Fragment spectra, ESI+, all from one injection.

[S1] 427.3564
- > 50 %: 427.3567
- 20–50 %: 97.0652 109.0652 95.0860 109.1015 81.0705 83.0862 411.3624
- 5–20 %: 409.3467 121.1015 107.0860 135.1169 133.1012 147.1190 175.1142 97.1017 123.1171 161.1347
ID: Likely formula C29H46O2 ([M+H]+, ion C29H47O2+). Estimated probability 0.95. It comes off at 367 s.
Possible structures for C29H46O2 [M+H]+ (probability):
  0.07 CCC(C=CC(C)C1CCC2C3CCC4=CC(=O)CCC4(C)C3CCC12C)C(C)CO
  0.04 C=CC(O)(CCC(C)C1CCC2C3CCC4=CC(=O)CCC4(C)C3CCC12C)C(C)C
  0.89 none of these
Peak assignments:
  m/z 81.0705 C6H9+
  m/z 83.0862 C6H11+
  m/z 95.0860 C7H11+
  m/z 97.0652 C6H9O+
  m/z 97.1017 C7H13+
  m/z 107.0860 C8H11+
  m/z 109.0652 C7H9O+
  m/z 109.1015 C8H13+
  m/z 121.1015 C9H13+
  m/z 123.1171 C9H15+
  m/z 133.1012 C10H13+
  m/z 135.1169 C10H15+
  m/z 409.3467 C29H45O+ (loss of H2O)
  m/z 427.3567 C29H47O2+ (precursor)

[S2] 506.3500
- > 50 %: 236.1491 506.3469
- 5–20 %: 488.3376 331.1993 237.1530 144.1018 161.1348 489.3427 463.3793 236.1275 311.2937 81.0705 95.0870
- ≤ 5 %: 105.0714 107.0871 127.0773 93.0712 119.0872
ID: LDGTS 19:5, C29H47NO6, [M+H]+; lyso-DGTS or lyso-DGTA betaine lipid by its class-specific fragments. It comes off at 368 s.
Peak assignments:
  m/z 81.0705 C6H9+
  m/z 144.1018 C7H14NO2+
  m/z 236.1275 C13H18NO3+
  m/z 236.1491 C10H22NO5+
  m/z 311.2937 C20H39O2+
  m/z 488.3376 C29H46NO5+ (loss of H2O)
  m/z 506.3469 C29H48NO6+ (precursor)

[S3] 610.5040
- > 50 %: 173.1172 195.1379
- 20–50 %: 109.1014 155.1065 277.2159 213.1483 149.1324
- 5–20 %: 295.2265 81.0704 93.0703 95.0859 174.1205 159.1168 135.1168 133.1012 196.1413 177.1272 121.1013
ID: Likely formula C36H64O6 ([M+NH4]+, ion C36H68NO6+). Estimated probability 0.97. It comes off at 368 s.
Peak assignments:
  m/z 81.0704 C6H9+
  m/z 93.0703 C7H9+
  m/z 95.0859 C7H11+
  m/z 109.1014 C8H13+
  m/z 121.1013 C9H13+
  m/z 133.1012 C10H13+
  m/z 135.1168 C10H15+
  m/z 149.1324 C11H17+
  m/z 155.1065 C9H15O2+
  m/z 159.1168 C12H15+
  m/z 173.1172 C9H17O3+
  m/z 177.1272 C12H17O+
  m/z 195.1379 C12H19O2+
  m/z 213.1483 C12H21O3+
  m/z 277.2159 C18H29O2+
  m/z 295.2265 C18H31O3+

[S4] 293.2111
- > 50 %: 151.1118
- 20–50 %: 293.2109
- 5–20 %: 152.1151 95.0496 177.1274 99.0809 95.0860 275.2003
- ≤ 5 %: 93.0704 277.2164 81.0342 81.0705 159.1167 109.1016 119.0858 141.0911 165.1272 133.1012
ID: Composition C18H29O3+; not identified further. Estimated probability 1.00. It comes off at 371 s.
Peak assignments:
  m/z 81.0342 C5H5O+
  m/z 81.0705 C6H9+
  m/z 93.0704 C7H9+
  m/z 95.0496 C6H7O+
  m/z 95.0860 C7H11+
  m/z 99.0809 C6H11O+
  m/z 151.1118 C10H15O+
  m/z 177.1274 C12H17O+
  m/z 275.2003 C18H27O2+ (loss of H2O)
  m/z 293.2109 C18H29O3+ (precursor)

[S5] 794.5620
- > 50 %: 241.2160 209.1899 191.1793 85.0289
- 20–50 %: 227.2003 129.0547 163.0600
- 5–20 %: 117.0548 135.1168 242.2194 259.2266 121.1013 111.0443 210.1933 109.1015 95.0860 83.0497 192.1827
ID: Likely formula C41H76O13 ([M+NH4]+, ion C41H80NO13+). Estimated probability 0.99. It comes off at 371 s.
Peak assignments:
  m/z 83.0497 C5H7O+
  m/z 85.0289 C4H5O2+
  m/z 95.0860 C7H11+
  m/z 109.1015 C8H13+
  m/z 111.0443 C6H7O2+
  m/z 117.0548 C5H9O3+
  m/z 121.1013 C9H13+
  m/z 129.0547 C6H9O3+
  m/z 135.1168 C10H15+
  m/z 163.0600 C6H11O5+
  m/z 191.1793 C14H23+
  m/z 209.1899 C14H25O+
  m/z 227.2003 C14H27O2+
  m/z 241.2160 C15H29O2+
  m/z 259.2266 C15H31O3+

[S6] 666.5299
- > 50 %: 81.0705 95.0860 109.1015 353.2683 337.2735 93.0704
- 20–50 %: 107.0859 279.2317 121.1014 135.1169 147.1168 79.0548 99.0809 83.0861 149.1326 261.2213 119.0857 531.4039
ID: Tentative composition C39H72NO7+. This ion alone may not settle the call. Estimated probability 0.83. It comes off at 372 s.
Peak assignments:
  m/z 79.0548 C6H7+
  m/z 81.0705 C6H9+
  m/z 83.0861 C6H11+
  m/z 93.0704 C7H9+
  m/z 95.0860 C7H11+
  m/z 99.0809 C6H11O+
  m/z 107.0859 C8H11+
  m/z 109.1015 C8H13+
  m/z 119.0857 C9H11+
  m/z 121.1014 C9H13+
  m/z 135.1169 C10H15+
  m/z 147.1168 C11H15+
  m/z 149.1326 C11H17+
  m/z 261.2213 C18H29O+
  m/z 279.2317 C18H31O2+
  m/z 337.2735 C21H37O3+
  m/z 353.2683 C21H37O4+

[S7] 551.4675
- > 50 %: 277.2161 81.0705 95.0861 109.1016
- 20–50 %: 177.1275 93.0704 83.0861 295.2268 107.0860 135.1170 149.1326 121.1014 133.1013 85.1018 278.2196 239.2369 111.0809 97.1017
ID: Tentative composition C34H63O5+. Estimated probability 0.68. It comes off at 373 s.
Peak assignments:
  m/z 81.0705 C6H9+
  m/z 83.0861 C6H11+
  m/z 85.1018 C6H13+
  m/z 93.0704 C7H9+
  m/z 95.0861 C7H11+
  m/z 97.1017 C7H13+
  m/z 107.0860 C8H11+
  m/z 109.1016 C8H13+
  m/z 111.0809 C7H11O+
  m/z 121.1014 C9H13+
  m/z 133.1013 C10H13+
  m/z 135.1170 C10H15+
  m/z 149.1326 C11H17+
  m/z 177.1275 C12H17O+
  m/z 239.2369 C16H31O+
  m/z 277.2161 C18H29O2+
  m/z 295.2268 C18H31O3+

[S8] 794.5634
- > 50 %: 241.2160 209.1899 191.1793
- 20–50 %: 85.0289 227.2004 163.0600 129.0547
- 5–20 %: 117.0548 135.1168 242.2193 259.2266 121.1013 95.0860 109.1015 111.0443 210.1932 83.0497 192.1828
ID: Likely formula C41H76O13 ([M+NH4]+, ion C41H80NO13+). Estimated probability 0.99. It comes off at 377 s.
Peak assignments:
  m/z 83.0497 C5H7O+
  m/z 85.0289 C4H5O2+
  m/z 95.0860 C7H11+
  m/z 109.1015 C8H13+
  m/z 111.0443 C6H7O2+
  m/z 117.0548 C5H9O3+
  m/z 121.1013 C9H13+
  m/z 129.0547 C6H9O3+
  m/z 135.1168 C10H15+
  m/z 163.0600 C6H11O5+
  m/z 191.1793 C14H23+
  m/z 209.1899 C14H25O+
  m/z 227.2004 C14H27O2+
  m/z 241.2160 C15H29O2+
  m/z 259.2266 C15H31O3+

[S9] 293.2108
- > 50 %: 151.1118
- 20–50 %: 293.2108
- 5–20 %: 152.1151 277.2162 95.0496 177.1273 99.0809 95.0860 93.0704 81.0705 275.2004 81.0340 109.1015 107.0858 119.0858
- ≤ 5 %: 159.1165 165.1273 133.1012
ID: Composition C18H29O3+; not identified further. Estimated probability 1.00. It comes off at 377 s.
Peak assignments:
  m/z 81.0340 C5H5O+
  m/z 81.0705 C6H9+
  m/z 93.0704 C7H9+
  m/z 95.0496 C6H7O+
  m/z 95.0860 C7H11+
  m/z 99.0809 C6H11O+
  m/z 107.0858 C8H11+
  m/z 109.1015 C8H13+
  m/z 119.0858 C9H11+
  m/z 133.1012 C10H13+
  m/z 151.1118 C10H15O+
  m/z 159.1165 C12H15+
  m/z 165.1273 C11H17O+
  m/z 177.1273 C12H17O+
  m/z 275.2004 C18H27O2+ (loss of H2O)
  m/z 293.2108 C18H29O3+ (precursor)

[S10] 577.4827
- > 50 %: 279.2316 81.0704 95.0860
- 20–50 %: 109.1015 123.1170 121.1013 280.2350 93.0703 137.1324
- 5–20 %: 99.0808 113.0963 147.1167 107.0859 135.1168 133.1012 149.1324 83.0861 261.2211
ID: Tentative composition C36H65O5+. Estimated probability 0.90. It comes off at 379 s.
Peak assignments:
  m/z 81.0704 C6H9+
  m/z 83.0861 C6H11+
  m/z 93.0703 C7H9+
  m/z 95.0860 C7H11+
  m/z 99.0808 C6H11O+
  m/z 107.0859 C8H11+
  m/z 109.1015 C8H13+
  m/z 113.0963 C7H13O+
  m/z 121.1013 C9H13+
  m/z 123.1170 C9H15+
  m/z 133.1012 C10H13+
  m/z 135.1168 C10H15+
  m/z 137.1324 C10H17+
  m/z 147.1167 C11H15+
  m/z 149.1324 C11H17+
  m/z 261.2211 C18H29O+
  m/z 279.2316 C18H31O2+

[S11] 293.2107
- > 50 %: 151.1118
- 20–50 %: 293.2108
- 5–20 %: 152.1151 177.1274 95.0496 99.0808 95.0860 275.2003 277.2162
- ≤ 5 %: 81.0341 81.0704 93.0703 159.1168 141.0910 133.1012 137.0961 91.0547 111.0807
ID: Composition C18H29O3+; not identified further. Estimated probability 1.00. It comes off at 383 s.
Peak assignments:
  m/z 81.0341 C5H5O+
  m/z 81.0704 C6H9+
  m/z 93.0703 C7H9+
  m/z 95.0496 C6H7O+
  m/z 95.0860 C7H11+
  m/z 99.0808 C6H11O+
  m/z 151.1118 C10H15O+
  m/z 177.1274 C12H17O+
  m/z 275.2003 C18H27O2+ (loss of H2O)
  m/z 293.2108 C18H29O3+ (precursor)

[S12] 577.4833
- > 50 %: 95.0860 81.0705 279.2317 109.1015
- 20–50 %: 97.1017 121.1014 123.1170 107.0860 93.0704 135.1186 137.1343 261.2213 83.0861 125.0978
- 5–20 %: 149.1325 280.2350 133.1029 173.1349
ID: Tentative composition C36H65O5+. Estimated probability 0.90. It comes off at 385 s.
Peak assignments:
  m/z 81.0705 C6H9+
  m/z 83.0861 C6H11+
  m/z 93.0704 C7H9+
  m/z 95.0860 C7H11+
  m/z 97.1017 C7H13+
  m/z 107.0860 C8H11+
  m/z 109.1015 C8H13+
  m/z 121.1014 C9H13+
  m/z 123.1170 C9H15+
  m/z 149.1325 C11H17+
  m/z 261.2213 C18H29O+
  m/z 279.2317 C18H31O2+

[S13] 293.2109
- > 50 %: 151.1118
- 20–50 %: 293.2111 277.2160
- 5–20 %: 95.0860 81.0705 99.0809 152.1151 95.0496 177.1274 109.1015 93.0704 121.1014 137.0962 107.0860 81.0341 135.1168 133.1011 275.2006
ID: Composition C18H29O3+; not identified further. Estimated probability 1.00. It comes off at 388 s.
Peak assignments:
  m/z 81.0341 C5H5O+
  m/z 81.0705 C6H9+
  m/z 93.0704 C7H9+
  m/z 95.0496 C6H7O+
  m/z 95.0860 C7H11+
  m/z 99.0809 C6H11O+
  m/z 107.0860 C8H11+
  m/z 109.1015 C8H13+
  m/z 121.1014 C9H13+
  m/z 133.1011 C10H13+
  m/z 135.1168 C10H15+
  m/z 137.0962 C9H13O+
  m/z 151.1118 C10H15O+
  m/z 177.1274 C12H17O+
  m/z 275.2006 C18H27O2+ (loss of H2O)
  m/z 293.2111 C18H29O3+ (precursor)

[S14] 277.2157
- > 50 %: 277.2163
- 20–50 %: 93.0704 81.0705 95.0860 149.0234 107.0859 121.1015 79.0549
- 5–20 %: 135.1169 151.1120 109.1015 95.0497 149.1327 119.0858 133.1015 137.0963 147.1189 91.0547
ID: Composition C18H29O2+; not identified further. Estimated probability 1.00. Co-elutes with S13, which gives this ion as a fragment: possibly formed in the source. It comes off at 390 s.
Peak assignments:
  m/z 79.0549 C6H7+
  m/z 81.0705 C6H9+
  m/z 91.0547 C7H7+
  m/z 93.0704 C7H9+
  m/z 95.0497 C6H7O+
  m/z 95.0860 C7H11+
  m/z 107.0859 C8H11+
  m/z 109.1015 C8H13+
  m/z 119.0858 C9H11+
  m/z 121.1015 C9H13+
  m/z 133.1015 C10H13+
  m/z 135.1169 C10H15+
  m/z 137.0963 C9H13O+
  m/z 149.1327 C11H17+
  m/z 151.1120 C10H15O+
  m/z 277.2163 C18H29O2+ (precursor)

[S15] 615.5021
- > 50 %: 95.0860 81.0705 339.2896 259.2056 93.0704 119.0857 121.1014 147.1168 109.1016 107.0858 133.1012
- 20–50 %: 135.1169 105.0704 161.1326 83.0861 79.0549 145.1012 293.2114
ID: Tentative composition C39H67O5+. It comes off at 391 s.
Peak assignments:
  m/z 79.0549 C6H7+
  m/z 81.0705 C6H9+
  m/z 83.0861 C6H11+
  m/z 93.0704 C7H9+
  m/z 95.0860 C7H11+
  m/z 105.0704 C8H9+
  m/z 107.0858 C8H11+
  m/z 109.1016 C8H13+
  m/z 119.0857 C9H11+
  m/z 121.1014 C9H13+
  m/z 133.1012 C10H13+
  m/z 135.1169 C10H15+
  m/z 145.1012 C11H13+
  m/z 147.1168 C11H15+
  m/z 161.1326 C12H17+
  m/z 259.2056 C18H27O+
  m/z 293.2114 C18H29O3+
  m/z 339.2896 C21H39O3+

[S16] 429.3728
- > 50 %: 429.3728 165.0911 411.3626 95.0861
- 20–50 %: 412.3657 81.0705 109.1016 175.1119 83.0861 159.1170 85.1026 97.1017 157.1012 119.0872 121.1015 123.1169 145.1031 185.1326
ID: Likely formula C29H48O2 ([M+H]+, ion C29H49O2+). Estimated probability 0.93. It comes off at 393 s.
Possible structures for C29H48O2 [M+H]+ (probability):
  0.37 6alpha-hydroxystigmast-4-en-3-one, CCC(CCC(C)C1CCC2C3CC(O)C4=CC(=O)CCC4(C)C3CCC12C)C(C)C
  0.17 CCC(CCC(C)C1CCC2C3C(=O)C=C4CC(O)CCC4(C)C3CCC12C)C(C)C
  0.03 CC(C)CCCC(C)C1CCC2C3CC=C4C(C)(C)C(O)C(=O)CC4(C)C3CCC12C
  0.43 none of these
Peak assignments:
  m/z 81.0705 C6H9+
  m/z 83.0861 C6H11+
  m/z 95.0861 C7H11+
  m/z 97.1017 C7H13+
  m/z 109.1016 C8H13+
  m/z 121.1015 C9H13+
  m/z 123.1169 C9H15+
  m/z 157.1012 C12H13+
  m/z 159.1170 C12H15+
  m/z 165.0911 C10H13O2+
  m/z 175.1119 C12H15O+
  m/z 185.1326 C14H17+
  m/z 411.3626 C29H47O+ (loss of H2O)
  m/z 429.3728 C29H49O2+ (precursor)

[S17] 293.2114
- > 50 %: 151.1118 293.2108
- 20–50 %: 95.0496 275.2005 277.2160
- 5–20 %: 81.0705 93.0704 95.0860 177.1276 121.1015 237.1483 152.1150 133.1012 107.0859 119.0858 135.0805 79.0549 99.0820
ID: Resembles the [M+H-H2O]+ spectrum of FA 18:3;O (m/z 277.2162); the precursor differs by +O. Ion formula C18H29O3+. The formula is firmer than the structure. Co-elutes with S15, which gives this ion as a fragment: possibly formed in the source. It comes off at 395 s.
Peak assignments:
  m/z 79.0549 C6H7+
  m/z 81.0705 C6H9+
  m/z 93.0704 C7H9+
  m/z 95.0496 C6H7O+
  m/z 95.0860 C7H11+
  m/z 107.0859 C8H11+
  m/z 119.0858 C9H11+
  m/z 121.1015 C9H13+
  m/z 133.1012 C10H13+
  m/z 135.0805 C9H11O+
  m/z 151.1118 C10H15O+
  m/z 177.1276 C12H17O+
  m/z 237.1483 C14H21O3+ (loss of C4H8)
  m/z 275.2005 C18H27O2+ (loss of H2O)
  m/z 293.2108 C18H29O3+ (precursor)

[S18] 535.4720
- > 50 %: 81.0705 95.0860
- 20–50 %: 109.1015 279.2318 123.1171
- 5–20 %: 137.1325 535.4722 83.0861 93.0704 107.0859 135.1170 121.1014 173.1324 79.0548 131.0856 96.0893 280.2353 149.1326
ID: Composition C34H63O4+; not identified further. Estimated probability 0.92. It comes off at 398 s.
Peak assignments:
  m/z 79.0548 C6H7+
  m/z 81.0705 C6H9+
  m/z 83.0861 C6H11+
  m/z 93.0704 C7H9+
  m/z 95.0860 C7H11+
  m/z 107.0859 C8H11+
  m/z 109.1015 C8H13+
  m/z 121.1014 C9H13+
  m/z 123.1171 C9H15+
  m/z 131.0856 C10H11+
  m/z 135.1170 C10H15+
  m/z 137.1325 C10H17+
  m/z 149.1326 C11H17+
  m/z 173.1324 C13H17+
  m/z 279.2318 C18H31O2+
  m/z 535.4722 C34H63O4+ (precursor)

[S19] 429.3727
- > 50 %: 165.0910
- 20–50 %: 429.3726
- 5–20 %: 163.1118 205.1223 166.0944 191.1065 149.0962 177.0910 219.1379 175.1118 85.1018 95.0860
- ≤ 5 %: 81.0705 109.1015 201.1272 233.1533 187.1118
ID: Composition C29H49O2+; not identified further. Estimated probability 0.98. It comes off at 398 s.
Peak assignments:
  m/z 81.0705 C6H9+
  m/z 85.1018 C6H13+
  m/z 95.0860 C7H11+
  m/z 149.0962 C10H13O+
  m/z 163.1118 C11H15O+
  m/z 165.0910 C10H13O2+
  m/z 175.1118 C12H15O+
  m/z 177.0910 C11H13O2+
  m/z 191.1065 C12H15O2+
  m/z 205.1223 C13H17O2+
  m/z 219.1379 C14H19O2+
  m/z 429.3726 C29H49O2+ (precursor)

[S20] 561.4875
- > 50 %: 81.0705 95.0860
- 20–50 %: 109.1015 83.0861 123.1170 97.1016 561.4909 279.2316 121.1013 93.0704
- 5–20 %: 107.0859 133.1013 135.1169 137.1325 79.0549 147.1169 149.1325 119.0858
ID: Composition C36H65O4+; not identified further. Class: Fatty Acyls. Estimated probability 0.99. It comes off at 399 s.
Peak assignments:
  m/z 79.0549 C6H7+
  m/z 81.0705 C6H9+
  m/z 83.0861 C6H11+
  m/z 93.0704 C7H9+
  m/z 95.0860 C7H11+
  m/z 97.1016 C7H13+
  m/z 107.0859 C8H11+
  m/z 109.1015 C8H13+
  m/z 119.0858 C9H11+
  m/z 121.1013 C9H13+
  m/z 123.1170 C9H15+
  m/z 133.1013 C10H13+
  m/z 135.1169 C10H15+
  m/z 137.1325 C10H17+
  m/z 147.1169 C11H15+
  m/z 149.1325 C11H17+
  m/z 279.2316 C18H31O2+
  m/z 561.4909 C36H65O4+ (precursor)

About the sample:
Organism: Zea mays
Mass spectrometer: Q-Exactive
Study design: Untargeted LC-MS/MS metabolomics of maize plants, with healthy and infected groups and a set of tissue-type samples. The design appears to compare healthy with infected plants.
Health: healthy
Method: Q-Exactive LC-MS/MS
Title: 3D-Maize I
Accession: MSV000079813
